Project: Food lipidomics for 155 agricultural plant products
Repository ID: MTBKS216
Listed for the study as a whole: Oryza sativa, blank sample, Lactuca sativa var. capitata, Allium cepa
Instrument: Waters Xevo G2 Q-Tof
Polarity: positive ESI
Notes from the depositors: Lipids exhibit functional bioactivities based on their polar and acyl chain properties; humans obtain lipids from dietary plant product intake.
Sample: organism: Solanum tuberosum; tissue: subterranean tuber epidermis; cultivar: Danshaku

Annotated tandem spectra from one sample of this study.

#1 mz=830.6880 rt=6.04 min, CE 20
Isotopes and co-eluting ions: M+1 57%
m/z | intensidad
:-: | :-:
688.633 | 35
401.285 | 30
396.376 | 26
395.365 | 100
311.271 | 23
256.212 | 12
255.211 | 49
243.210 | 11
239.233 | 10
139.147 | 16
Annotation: Composition C51H92NO7+; not identified further. (p = 1.00).
Peak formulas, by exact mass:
139.147 C10H19+
243.210 C18H27+
255.211 C19H27+
311.271 C23H35+
395.365 C29H47+
401.285 C29H37O+
688.633 C48H82NO+ loss of C3H10O6

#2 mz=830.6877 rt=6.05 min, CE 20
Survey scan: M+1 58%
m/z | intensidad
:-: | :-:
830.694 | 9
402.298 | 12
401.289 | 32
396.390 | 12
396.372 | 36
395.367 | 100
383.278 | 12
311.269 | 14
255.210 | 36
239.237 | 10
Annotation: Level 3: C51H88O7 | [M+NH4]+ | C1CC(C(C)C=CC(CC)C(C)C)C2(C)CCC3C(CC=C4CC(OC5OC(COC(=O)CCCCCCCCCCCCCCC)C(O)C(O)C5O)CCC43C)C12 or isomer Branching and double-bond position are not determined by this spectrum.
Peak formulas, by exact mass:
239.237 C16H31O+
255.210 C19H27+
383.278 C22H39O5+
395.367 C29H47+
401.289 C22H41O6+
830.694 C51H92NO7+ precursor

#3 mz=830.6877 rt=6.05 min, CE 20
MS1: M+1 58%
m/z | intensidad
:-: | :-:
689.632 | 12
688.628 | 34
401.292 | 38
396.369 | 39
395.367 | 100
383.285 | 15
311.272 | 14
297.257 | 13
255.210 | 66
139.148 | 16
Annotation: Composition C51H92NO7+; not identified further. (p = 1.00).
Peak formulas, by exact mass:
139.148 C10H19+
255.210 C19H27+
297.257 C22H33+
311.272 C23H35+
395.367 C29H47+
401.292 C22H41O6+
688.628 C44H82NO4+ loss of C7H10O3

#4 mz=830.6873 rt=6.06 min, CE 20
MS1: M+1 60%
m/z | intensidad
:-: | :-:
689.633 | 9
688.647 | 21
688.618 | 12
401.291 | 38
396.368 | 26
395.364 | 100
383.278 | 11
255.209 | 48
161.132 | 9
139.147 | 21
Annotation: Composition C51H92NO7+; not identified further. (p = 0.95).
Peak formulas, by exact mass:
139.147 C10H19+
161.132 C12H17+
255.209 C19H27+
383.278 C22H39O5+
395.364 C29H47+
401.291 C22H41O6+
688.618 C44H82NO4+ loss of C7H10O3
688.647 C41H86NO6+ loss of C10H6O
689.633 C41H85O7+ loss of C10H7N

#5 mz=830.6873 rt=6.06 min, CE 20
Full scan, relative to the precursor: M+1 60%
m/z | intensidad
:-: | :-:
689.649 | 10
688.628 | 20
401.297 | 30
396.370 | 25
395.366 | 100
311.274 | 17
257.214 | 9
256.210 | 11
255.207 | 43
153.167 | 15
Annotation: Ion C51H92NO7+, likely [M+NH4]+ of C51H88O7; structure open. (p = 0.94).
Structure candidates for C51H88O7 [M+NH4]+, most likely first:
16:0-Glc-Stigmasterol, CCCCCCCCCCCCCCCC(=O)OCC1OC(OC2CCC3(C)C(=CCC4C3CCC3(C)C(C(C)C=CC(CC)C(C)C)CCC43)C2)C(O)C(O)C1O (30%)
Isofucosterol 3-O-[6-O-Hexadecanoyl-b-glucopyranoside], CC=C(CCC(C)C1CCC2C3CC=C4CC(OC5OC(COC(=O)CCCCCCCCCCCCCCC)C(O)C(O)C5O)CCC4(C)C3CCC12C)C(C)C (13%)
CCCCCCCCCCCCCCCC(=O)OCC1OC(OC2CCC3(C)C(CC=C4C3CCC3(C)C4CCC3C(C)C=CC(CC)C(C)C)C2)C(O)C(O)C1O (6%)
CCCCCCCCCCCCCCCCC(=O)OCC1OC(OC2CCC3(C)C(=CCC4C3CCC3(C)C(C(C)C=CC(C)C(C)C)CCC43)C2)C(O)C(O)C1O (5%)
C=C(C)C(CC)CCC(C)C1CCC2C3CC=C4CC(OC5OC(COC(=O)CCCCCCCCCCCCCCC)C(O)C(O)C5O)CCC4(C)C3CCC12C (5%)
other (41%)
Peak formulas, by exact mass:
311.274 C23H35+
395.366 C29H47+
688.628 C44H82NO4+ loss of C7H10O3
689.649 C45H85O4+ loss of C6H7NO3
